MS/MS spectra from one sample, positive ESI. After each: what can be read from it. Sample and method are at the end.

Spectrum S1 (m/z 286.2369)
81.0700 = 19.36 = C6H9+; 85.0648 = 28.27 = C5H9O+; 95.0855 = 20.62 = C7H11+; 109.1011 = 17.86 = C8H13+; 135.1168 = 17.77 = C10H15+; 155.1430 = 35.21 = C10H19O+; 191.1794 = 16.74 = C14H23+ (C2H9NO3 lost); 209.1903 = 57.47 = C14H25O+ (C2H7NO2 lost); 216.1385 = 54.69; 223.2057 = 25.27 = C15H27O+ (CH5NO2 lost); 230.1539 = 20.83; 251.2005 = 70.26 = C16H27O2+ (H2O + NH3 lost); 255.1955 = 25.10 = C15H27O3+ (CH5N lost); 269.2110 = 100.00 = C16H29O3+ (NH3 lost)
Call: The ion is C16H32NO3+. Confidence 0.99. Retention 5.3 min.

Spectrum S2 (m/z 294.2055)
161.0961 = 28.81 = C11H13O+; 165.0546 = 16.03 = C9H9O3+; 175.1117 = 7.88 = C12H15O+; 179.1065 = 7.13 = C11H15O2+; 203.1065 = 39.11; 221.1172 = 100.00 = C13H17O3+ (C4H11N lost); 277.1794 = 3.12
Call: The ion is C17H28NO3+. Confidence 1.00. Retention 5.2 min.

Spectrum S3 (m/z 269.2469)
81.0700 = 22.20 = C6H9+; 83.0856 = 28.78 = C6H11+; 95.0855 = 40.01 = C7H11+; 107.0855 = 19.56 = C8H11+; 109.1012 = 100.00 = C8H13+; 111.1168 = 20.78 = C8H15+; 121.1012 = 24.56 = C9H13+; 123.1167 = 76.56 = C9H15+; 127.1117 = 22.79 = C8H15O+; 137.1324 = 42.09 = C10H17+; 149.1324 = 29.44; 163.1480 = 22.06; 191.1794 = 27.69 = C14H23+ (C3H10O2 lost); 233.2263 = 19.30 = C17H29+ (2 H2O lost)
Call: The ion is C17H33O2+. Confidence 1.00. Retention 5.4 min.

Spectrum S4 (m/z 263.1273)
83.0491 = 3.01; 95.0491 = 100.00 = C6H7O+; 113.0598 = 2.24; 133.0647 = 15.83 = C9H9O+; 207.1377 = 5.80 = C13H19O2+ (C2O2 lost)
Call: The ion is C15H19O4+. Confidence 1.00. Retention 5.5 min.

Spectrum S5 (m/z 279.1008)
81.0700 = 7.94 = C6H9+; 95.0855 = 8.27; 109.1012 = 4.81; 123.1168 = 2.73; 153.0697 = 2.73; 167.0854 = 52.64 = C13H11+; 178.0775 = 5.62; 179.0854 = 8.02 = C14H11+; 181.0647 = 3.11; 195.0803 = 50.49 = C14H11O+ (C4H4O2 lost); 205.0638 = 6.14 = C15H9O+ (C3H6O2 lost); 223.0753 = 100.00 = C15H11O2+ (C3H4O lost); 233.0596 = 19.63 = C16H9O2+ (C2H6O lost); 251.0700 = 62.11 = C16H11O3+ (C2H4 lost)
Call: The ion is C18H15O3+. Confidence 1.00. Retention 5.1 min.

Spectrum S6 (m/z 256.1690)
81.0700 = 13.27 = C6H9+; 83.0857 = 7.84 = C6H11+; 95.0856 = 12.24 = C7H11+; 107.0855 = 8.24 = C8H11+; 109.1012 = 9.12 = C8H13+; 124.1203 = 10.04; 135.1169 = 9.25 = C10H15+; 172.1119 = 12.60 = C12H14N+ (C5H8O lost); 186.1276 = 9.21 = C13H16N+ (C4H6O lost); 212.1429 = 13.97 = C15H18N+ (C2H4O lost); 214.1589 = 97.89 = C15H20N+ (C2H2O lost); 220.2142 = 9.95; 254.1896 = 13.05; 256.1698 = 100.00 = C17H22NO+ (precursor)
Call: The ion is C17H22NO+. Confidence 0.99. Retention 5.3 min.

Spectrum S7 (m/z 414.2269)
83.0492 = 5.48 = C5H7O+; 85.0284 = 3.11; 107.0855 = 4.93 = C8H11+; 111.0440 = 11.07 = C6H7O2+; 119.0854 = 100.00 = C9H11+; 133.0648 = 3.16; 135.0803 = 13.00 = C9H11O+; 181.1010 = 2.17; 261.1118 = 2.80; 263.1274 = 10.84 = C15H19O4+
Call: The ion is C24H32NO5+. Confidence 0.96. Retention 5.3 min.

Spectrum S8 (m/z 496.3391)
86.0965 = 13.92 = C5H12N+; 104.1069 = 83.69 = C5H14NO+; 124.9999 = 6.20 = C2H6O4P+; 184.0733 = 100.00 = C5H15NO4P+; 313.2747 = 2.91; 478.3292 = 9.95 = C24H49NO6P+ (H2O lost); 496.3392 = 24.69 = C24H51NO7P+ (precursor)
Call: LPC 16:0, C24H50NO7P, [M+H]+; lysophosphatidylcholine by its class-specific fragments. Retention 5.0 min.

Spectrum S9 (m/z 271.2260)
81.0701 = 90.78 = C6H9+; 83.0857 = 71.80 = C6H11+; 85.1013 = 46.80 = C6H13+; 95.0855 = 100.00 = C7H11+; 97.1012 = 84.13 = C7H13+; 99.0805 = 85.03 = C6H11O+; 109.1012 = 65.87 = C8H13+; 111.1167 = 46.42 = C8H15+; 113.0962 = 39.27 = C7H13O+; 121.1012 = 51.79 = C9H13+; 123.1168 = 48.29 = C9H15+; 151.1482 = 33.75 = C11H19+; 217.1949 = 69.75 = C16H25+ (3 H2O lost); 235.2056 = 39.72 = C16H27O+ (2 H2O lost)
Call: Level 3: related to the [M+H]+ ion of 12-Hydroxy lauric acid, O=C(O)CCCCCCCCCCCO, with +C4H6 (+54.0470 Da). That gives C16H30O3 ([M+H]+). The scaffold is a hypothesis. Retention 5.2 min.

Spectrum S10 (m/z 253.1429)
81.0700 = 23.01 = C6H9+; 83.0857 = 12.98 = C6H11+; 95.0854 = 32.74 = C7H11+; 97.1012 = 11.20 = C7H13+; 109.1013 = 17.98 = C8H13+; 115.0390 = 13.24 = C5H7O3+; 119.0856 = 10.03 = C9H11+; 123.1168 = 12.61 = C9H15+; 133.1010 = 9.38 = C10H13+; 137.0597 = 23.13 = C8H9O2+; 165.0546 = 28.49 = C9H9O3+ (C5H12O lost); 193.1223 = 100.00 = C12H17O2+ (C2H4O2 lost); 221.1173 = 85.74 = C13H17O3+ (CH4O lost); 253.1429 = 21.40 = C14H21O4+ (precursor)
Call: Ion C14H21O4+, likely [M+H]+ of C14H20O4; structure open. Confidence 0.93. Retention 5.5 min.
Candidates for C14H20O4 [M+H]+, with the chance of each: COC(=O)CCC(=O)C1=C(C)C(=O)CCC1(C)C (in silico): 9% | COC(=O)C1(C)CC2C(=O)CC1(C)C(=O)C2(C)C: 7% | something else: 84%

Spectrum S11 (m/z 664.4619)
87.0441 = 22.11 = C4H7O2+; 89.0597 = 100.00 = C4H9O2+; 121.0646 = 19.18 = C8H9O+; 131.0703 = 8.51 = C6H11O3+; 133.0859 = 71.48 = C6H13O3+; 147.0804 = 15.38 = C10H11O+; 149.0961 = 5.80 = C10H13O+; 165.0909 = 13.38 = C10H13O2+; 177.1125 = 22.40 = C8H17O4+; 233.1900 = 31.25; 277.2156 = 48.71 = C18H29O2+; 321.2432 = 10.94 = C20H33O3+; 647.4376 = 13.93 = C34H63O11+ (NH3 lost); 664.4624 = 10.10 = C34H66NO11+ (precursor)
Call: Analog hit: Nonoxynol-9 | CCCCCCCCCc1ccc(OCCOCCOCCOCCOCCOCCOCCOCCOCCO)cc1 | [M+NH4]+ | delta +30.0106 | +CH2O. Ion C34H66NO11+, neutral C34H62O11. The formula is firmer than the structure. Retention 5.2 min.

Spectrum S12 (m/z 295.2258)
81.0700 = 60.71 = C6H9+; 93.0698 = 42.80 = C7H9+; 95.0855 = 73.78 = C7H11+; 99.0804 = 37.37 = C6H11O+; 105.0335 = 89.94 = C7H5O+; 105.0698 = 37.12 = C8H9+; 107.0854 = 47.03 = C8H11+; 109.1011 = 55.37 = C8H13+; 121.1011 = 48.70 = C9H13+; 135.1168 = 49.01 = C10H15+; 149.1324 = 45.54 = C11H17+; 161.1323 = 34.95 = C12H17+; 239.1173 = 49.62; 277.2162 = 100.00 = C18H29O2+ (H2O lost)
Call: The ion is C18H31O3+. Confidence 1.00. Retention 5.3 min.

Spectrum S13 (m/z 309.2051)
85.0284 = 84.52 = C4H5O2+; 87.0440 = 12.85 = C4H7O2+; 115.0388 = 88.43 = C5H7O3+; 133.1010 = 7.24 = C10H13+; 161.0960 = 11.38 = C11H13O+; 165.0545 = 10.17 = C9H9O3+; 175.1116 = 34.23 = C12H15O+; 179.1065 = 3.77; 193.1221 = 16.17 = C12H17O2+; 203.1064 = 11.49; 221.1171 = 100.00 = C13H17O3+ (C5H12O lost); 253.1431 = 19.14 = C14H21O4+ (C4H8 lost); 277.1793 = 4.08 = C17H25O3+ (CH4O lost); 309.2054 = 11.15 = C18H29O4+ (precursor)
Call: The ion is C18H29O4+. Confidence 0.97. Retention 5.1 min.

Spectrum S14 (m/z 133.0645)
79.0543 = 17.21 = C6H7+ (C3H2O lost); 95.0490 = 1.03; 103.0541 = 6.38 = C8H7+ (CH2O lost); 105.0698 = 50.49 = C8H9+ (CO lost); 123.0803 = 21.24; 133.0647 = 100.00 = C9H9O+ (precursor)
Call: The ion is C9H9O+. Class: Benzene and substituted derivatives. Confidence 1.00. Retention 5.1 min.

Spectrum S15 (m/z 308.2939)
81.0701 = 81.56 = C6H9+; 83.0857 = 29.16 = C6H11+; 89.0599 = 13.65; 95.0855 = 100.00 = C7H11+; 97.1011 = 18.05 = C7H13+; 109.1010 = 46.79 = C8H13+; 123.1170 = 13.51 = C9H15+; 133.1006 = 13.08 = C10H13+; 135.1168 = 16.38 = C10H15+; 151.0965 = 11.63; 267.1558 = 45.34; 273.2198 = 12.09; 291.2674 = 37.25 = C20H35O+ (NH3 lost); 308.2940 = 27.43 = C20H38NO+ (precursor)
Call: The ion is C20H38NO+. Confidence 1.00. Retention 5.4 min.

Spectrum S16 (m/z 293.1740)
107.0854 = 2.37 = C8H11+; 111.0439 = 3.23 = C6H7O2+; 149.0959 = 2.32 = C10H13O+; 149.1323 = 2.75 = C11H17+; 153.0544 = 4.32 = C8H9O3+; 163.1115 = 2.42 = C11H15O+; 173.0959 = 2.55 = C12H13O+; 181.0493 = 12.09 = C9H9O4+; 191.1063 = 7.54 = C12H15O2+; 209.1169 = 15.49 = C12H17O3+ (C5H8O lost); 219.1014 = 5.61 = C13H15O3+ (C4H10O lost); 237.1118 = 46.58 = C13H17O4+ (C4H8 lost); 251.1273 = 6.12 = C14H19O4+ (C3H6 lost); 293.1740 = 100.00 = C17H25O4+ (precursor)
Call: Ion C17H25O4+, likely [M+H]+ of C17H24O4; structure open. Confidence 0.81. Retention 5.3 min.

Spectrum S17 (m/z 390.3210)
81.0700 = 18.31 = C6H9+; 83.0856 = 11.32 = C6H11+; 95.0855 = 12.16 = C7H11+; 97.1011 = 13.85 = C7H13+; 107.0856 = 4.91 = C8H11+; 109.1013 = 10.60 = C8H13+; 111.1168 = 8.06 = C8H15+; 123.1167 = 10.72 = C9H15+; 141.1273 = 14.59 = C9H17O+; 155.1433 = 5.40 = C10H19O+; 245.2262 = 10.68 = C18H29+; 263.2368 = 10.38 = C18H31O+; 299.2576 = 20.48 = C18H35O3+ (C3H9NO2 lost); 355.2843 = 100.00 = C21H39O4+ (H2O + NH3 lost)
Call: The ion is C21H44NO5+. Confidence 1.00. Retention 5.5 min.

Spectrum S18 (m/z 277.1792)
179.1065 = 10.89 = C11H15O2+ (C6H10O lost); 235.1691 = 94.48 = C15H23O2+ (C2H2O lost); 277.1795 = 100.00 = C17H25O3+ (precursor)
Call: The ion is C17H25O3+. Confidence 0.99. Retention 5.3 min.

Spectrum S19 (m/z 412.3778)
81.0699 = 2.03; 84.0807 = 3.25 = C5H10N+; 85.0648 = 5.00 = C5H9O+; 89.0597 = 2.68; 91.0542 = 5.76 = C7H7+; 102.0912 = 14.27 = C5H12NO+; 123.1167 = 4.15 = C9H15+; 133.0858 = 2.13; 255.2315 = 46.73 = C16H31O2+; 272.2581 = 11.66 = C16H34NO2+; 312.2890 = 70.65 = C19H38NO2+; 320.2582 = 5.37; 371.1627 = 9.11; 412.3781 = 100.00 = C25H50NO3+ (precursor)
Call: Ion C25H50NO3+, likely [M+H]+ of C25H49NO3; structure open. Confidence 0.90. Retention 5.2 min.
Candidates for C25H49NO3 [M+H]+, with the chance of each: CCCCCCCCCCCCCC(=O)OCCN1C(C)(C)CC(O)CC1(C)C (in silico): 18% | something else: 82%

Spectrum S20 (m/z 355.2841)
81.0700 = 76.22 = C6H9+; 83.0856 = 36.30 = C6H11+; 95.0855 = 58.59 = C7H11+; 97.1012 = 42.33 = C7H13+; 107.0855 = 17.29 = C8H11+; 109.1012 = 34.96 = C8H13+; 111.1168 = 21.92 = C8H15+; 123.1168 = 41.89 = C9H15+; 133.1012 = 16.17 = C10H13+; 141.1273 = 54.30 = C9H17O+; 245.2265 = 25.78 = C18H29+; 263.2366 = 25.93 = C18H31O+ (C3H8O3 lost); 299.2576 = 27.20 = C18H35O3+ (C3H4O lost); 355.2841 = 100.00 = C21H39O4+ (precursor)
Call: The ion is C21H39O4+. Confidence 1.00. Retention 5.4 min.

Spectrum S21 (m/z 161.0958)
91.0543 = 4.36 = C7H7+ (C4H6O lost); 92.0019 = 0.78; 105.0698 = 20.24 = C8H9+ (C3H4O lost); 111.0430 = 0.70; 117.0697 = 1.39 = C9H9+ (C2H4O lost); 119.0855 = 1.91 = C9H11+ (C2H2O lost); 121.0643 = 3.18 = C8H9O+ (C3H4 lost); 128.0618 = 1.28; 131.0856 = 1.84 = C10H11+ (CH2O lost); 133.0645 = 3.59 = C9H9O+ (C2H4 lost); 133.1010 = 21.15 = C10H13+ (CO lost); 145.0642 = 1.14 = C10H9O+ (CH4 lost); 146.0725 = 7.62 = C10H10O+•; 161.0960 = 100.00 = C11H13O+ (precursor)
Call: The ion is C11H13O+. Confidence 1.00. Retention 5.2 min.

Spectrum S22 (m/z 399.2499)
83.0855 = 11.91 = C6H11+; 98.9842 = 8.79 = H4O4P+; 101.0960 = 18.00 = C6H13O+ (piece *CCOCCCC); 119.0855 = 100.00 = C9H11+; 120.0889 = 67.78; 121.0925 = 15.76; 124.9997 = 2.07; 133.0650 = 2.67; 135.0805 = 4.39 = C9H11O+; 136.0839 = 5.35; 143.0103 = 9.99 = C2H8O5P+; 199.0730 = 65.47 = C6H16O5P+; 299.1610 = 24.96 = C12H28O6P+ (piece *OP(=O)(OCCOCCCC)OCCOCCCC); 371.0259 = 2.76
Call: C18H39O7P, seen as [M+H]+; assigned to Tri(butoxyethyl)phosphate, CCCCOCCOP(=O)(OCCOCCCC)OCCOCCCC. Confidence 0.92. Retention 5.3 min.
Candidates for C18H39O7P [M+H]+, with the chance of each: Tri(butoxyethyl)phosphate, CCCCOCCOP(=O)(OCCOCCCC)OCCOCCCC: 92% | something else: 8%

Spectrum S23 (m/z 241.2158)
81.0700 = 27.12 = C6H9+; 83.0856 = 14.67 = C6H11+; 93.0698 = 9.55 = C7H9+; 95.0855 = 26.42 = C7H11+; 97.1011 = 10.37 = C7H13+; 107.0854 = 10.26 = C8H11+; 109.1011 = 31.05 = C8H13+; 121.1011 = 9.56 = C9H13+; 123.1167 = 18.90 = C9H15+; 135.1167 = 12.99; 149.1323 = 11.50; 163.1483 = 5.61 = C12H19+ (C3H10O2 lost); 205.1952 = 7.70 = C15H25+ (2 H2O lost); 241.2160 = 100.00 = C15H29O2+ (precursor)
Call: The ion is C15H29O2+. Confidence 1.00. Retention 5.1 min.

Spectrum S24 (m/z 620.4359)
87.0441 = 18.10 = C4H7O2+; 89.0597 = 100.00 = C4H9O2+; 121.0647 = 26.27 = C8H9O+; 131.0703 = 7.72 = C6H11O3+; 133.0858 = 73.19 = C6H13O3+; 147.0803 = 14.20 = C10H11O+; 165.0909 = 19.18 = C10H13O2+; 177.1122 = 21.15 = C8H17O4+; 233.1898 = 31.47 = C16H25O+; 277.2158 = 47.88 = C18H29O2+; 321.2420 = 10.16 = C20H33O3+; 491.2844 = 7.56 = C24H43O10+; 603.4099 = 18.62 = C32H59O10+ (NH3 lost); 620.4360 = 9.77 = C32H62NO10+ (precursor)
Call: Level 3: related to the [M+NH4]+ ion of Nonoxynol-9, CCCCCCCCCc1ccc(OCCOCCOCCOCCOCCOCCOCCOCCOCCO)cc1, with -CH2 (-14.0157 Da). Likely C32H58O10, observed as [M+NH4]+. Most simply one CH2 fewer (demethylated form or lower homolog), position undetermined. The scaffold is a hypothesis. Retention 5.2 min.

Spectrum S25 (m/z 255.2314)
81.0700 = 88.53 = C6H9+; 83.0857 = 61.43 = C6H11+; 95.0855 = 100.00 = C7H11+; 97.1012 = 39.67 = C7H13+; 107.0855 = 30.79 = C8H11+; 109.1012 = 81.64 = C8H13+; 121.1012 = 39.36 = C9H13+; 123.1168 = 77.44 = C9H15+; 135.1167 = 51.71 = C10H15+; 137.1326 = 46.56 = C10H17+; 149.1323 = 43.46; 163.1482 = 46.39; 219.2105 = 58.35 = C16H27+ (2 H2O lost); 255.2318 = 77.25 = C16H31O2+ (precursor)
Call: The ion is C16H31O2+. Confidence 1.00. Retention 5.3 min.

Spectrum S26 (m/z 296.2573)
81.0700 = 94.02 = C6H9+; 93.0699 = 33.88 = C7H9+; 95.0855 = 100.00 = C7H11+; 107.0855 = 34.05 = C8H11+; 109.1012 = 73.53 = C8H13+; 121.1012 = 41.93 = C9H13+; 123.1168 = 50.87 = C9H15+; 133.1011 = 29.13 = C10H13+; 135.1168 = 41.68 = C10H15+; 163.1482 = 28.88 = C12H19+; 243.2106 = 49.05 = C18H27+ (2 H2O + NH3 lost); 261.2210 = 85.39 = C18H29O+ (H2O + NH3 lost); 278.2473 = 38.28 = C18H32NO+ (H2O lost); 279.2316 = 30.93 = C18H31O2+ (NH3 lost)
Call: The ion is C18H34NO2+. Confidence 1.00. Retention 5.0 min.

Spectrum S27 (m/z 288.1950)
81.0699 = 5.18 = C6H9+; 85.1014 = 6.48 = C6H13+; 94.0652 = 6.45 = C6H8N+; 95.0855 = 5.89 = C7H11+; 97.1011 = 4.42 = C7H13+; 106.0650 = 4.85 = C7H8N+; 109.1012 = 5.24 = C8H13+; 113.0959 = 6.93 = C7H13O+; 139.0750 = 5.45 = C8H11O2+; 148.1120 = 100.00 = C10H14N+; 149.1319 = 4.51 = C11H17+; 167.1432 = 5.54 = C11H19O+; 217.1951 = 4.26 = C16H25+ (C2HNO2 lost); 271.2268 = 22.17
Call: Best ion formula, uncertain: C18H26NO2+. Confidence 0.89. Retention 5.2 min.

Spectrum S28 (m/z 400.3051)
83.0494 = 4.22 = C5H7O+; 89.0597 = 34.08; 93.0699 = 4.18 = C7H9+; 121.0648 = 44.41 = C8H9O+; 133.0647 = 17.82 = C9H9O+; 133.0859 = 17.24; 147.0802 = 4.06 = C10H11O+; 165.0911 = 29.08 = C10H13O2+; 177.1122 = 4.55; 209.1173 = 9.22 = C12H17O3+; 233.1172 = 5.60; 252.0688 = 23.45; 271.1537 = 100.00 = C14H23O5+; 383.2782 = 9.97 = C22H39O5+ (NH3 lost)
Call: The ion is C22H42NO5+. Confidence 1.00. Retention 5.3 min.

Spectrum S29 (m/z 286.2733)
83.0857 = 21.77 = C6H11+; 95.0855 = 28.96 = C7H11+; 109.1012 = 100.00 = C8H13+; 111.1168 = 23.99 = C8H15+; 121.1011 = 18.10 = C9H13+; 123.1167 = 79.10 = C9H15+; 127.1117 = 29.66 = C8H15O+; 137.1325 = 43.80 = C10H17+; 149.1325 = 23.61 = C11H17+; 163.1481 = 24.76; 177.1637 = 17.72; 191.1793 = 31.05 = C14H23+ (C3H13NO2 lost); 233.2263 = 36.62 = C17H29+ (2 H2O + NH3 lost); 269.2471 = 83.25 = C17H33O2+ (NH3 lost)
Call: Ion C17H36NO2+, likely [M+NH4]+ of C17H32O2; structure open. Confidence 0.95. Retention 5.4 min.

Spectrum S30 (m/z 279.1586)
81.0700 = 5.11 = C6H9+; 93.0700 = 2.23; 95.0855 = 5.07 = C7H11+; 109.1012 = 3.60; 119.0855 = 10.14 = C9H11+; 121.1012 = 2.42; 143.0856 = 3.91; 149.0233 = 100.00 = C8H5O3+; 220.1248 = 2.54; 235.1481 = 5.62; 246.1401 = 7.71; 249.1637 = 14.22; 261.1635 = 10.81; 262.2246 = 3.04
Call: Ion C16H23O4+, likely [M+H]+ of C16H22O4; structure open. Confidence 0.94. Retention 5.6 min.
Candidates for C16H22O4 [M+H]+, with the chance of each: Dibutyl phthalate, CCCCOC(=O)c1ccccc1C(=O)OCCCC: 23% | Octyl hydrogen phthalate, CCCCCCCCOC(=O)c1ccccc1C(=O)O: 3% | something else: 74%

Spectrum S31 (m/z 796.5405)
87.0441 = 30.62 = C4H7O2+; 89.0597 = 100.00 = C4H9O2+; 121.0647 = 16.15 = C8H9O+; 131.0703 = 10.69 = C6H11O3+; 133.0859 = 63.57 = C6H13O3+; 147.0803 = 11.80 = C10H11O+; 149.0968 = 5.11 = C10H13O+; 165.0908 = 9.97 = C10H13O2+; 175.0969 = 7.27 = C8H15O4+; 177.1124 = 18.02 = C8H17O4+; 233.1898 = 27.37 = C16H25O+; 277.2158 = 33.86 = C18H29O2+; 321.2426 = 4.69 = C20H33O3+; 796.5364 = 6.59 = C40H78NO14+ (precursor)
Call: Ion C40H78NO14+, likely [M+NH4]+ of C40H74O14; structure open. Confidence 0.97. Retention 5.2 min.
Candidates for C40H74O14 [M+NH4]+, with the chance of each: Triton X-100.13, CC(C)(C)CC(C)(C)c1ccc(OCCOCCOCCOCCOCCOCCOCCOCCOCCOCCOCCOCCOCCO)cc1: 48% | CCCCCCCCc1ccc(OCCOCCOCCOCCOCCOCCOCCOCCOCCOCCOCCOCCOCCO)cc1: 15% | something else: 37%

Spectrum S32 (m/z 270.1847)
172.1119 = 5.91 = C12H14N+ (C6H10O lost); 186.1276 = 2.75; 212.1432 = 10.35 = C15H18N+ (C3H6O lost); 214.1588 = 100.00 = C15H20N+ (C3H4O lost); 270.1848 = 31.18 = C18H24NO+ (precursor)
Call: Ion C18H24NO+, likely [M+H]+ of C18H23NO; structure open. Confidence 0.88. Retention 5.6 min.

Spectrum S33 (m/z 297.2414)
81.0701 = 80.99 = C6H9+; 93.0699 = 20.63 = C7H9+; 95.0855 = 96.90 = C7H11+; 107.0854 = 22.41 = C8H11+; 109.1012 = 71.16 = C8H13+; 119.0857 = 21.69 = C9H11+; 121.1012 = 36.87 = C9H13+; 123.1169 = 44.22 = C9H15+; 135.1167 = 34.60 = C10H15+; 137.1324 = 24.39 = C10H17+; 169.1223 = 61.56 = C10H17O2+; 183.1380 = 59.41 = C11H19O2+; 261.2211 = 25.17 = C18H29O+ (2 H2O lost); 279.2315 = 100.00 = C18H31O2+ (H2O lost)
Call: The ion is C18H33O3+. Confidence 1.00. Retention 5.5 min.

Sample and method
Organism: Homo sapiens
Mass spectrometer: Q Exactive
Clinical group: no disease reported
Method: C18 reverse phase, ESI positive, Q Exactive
Material: tooth powder
Extract: methanol-water (1:1)
Study: phase2 1000 teeth
Keywords: Teeth, Stains
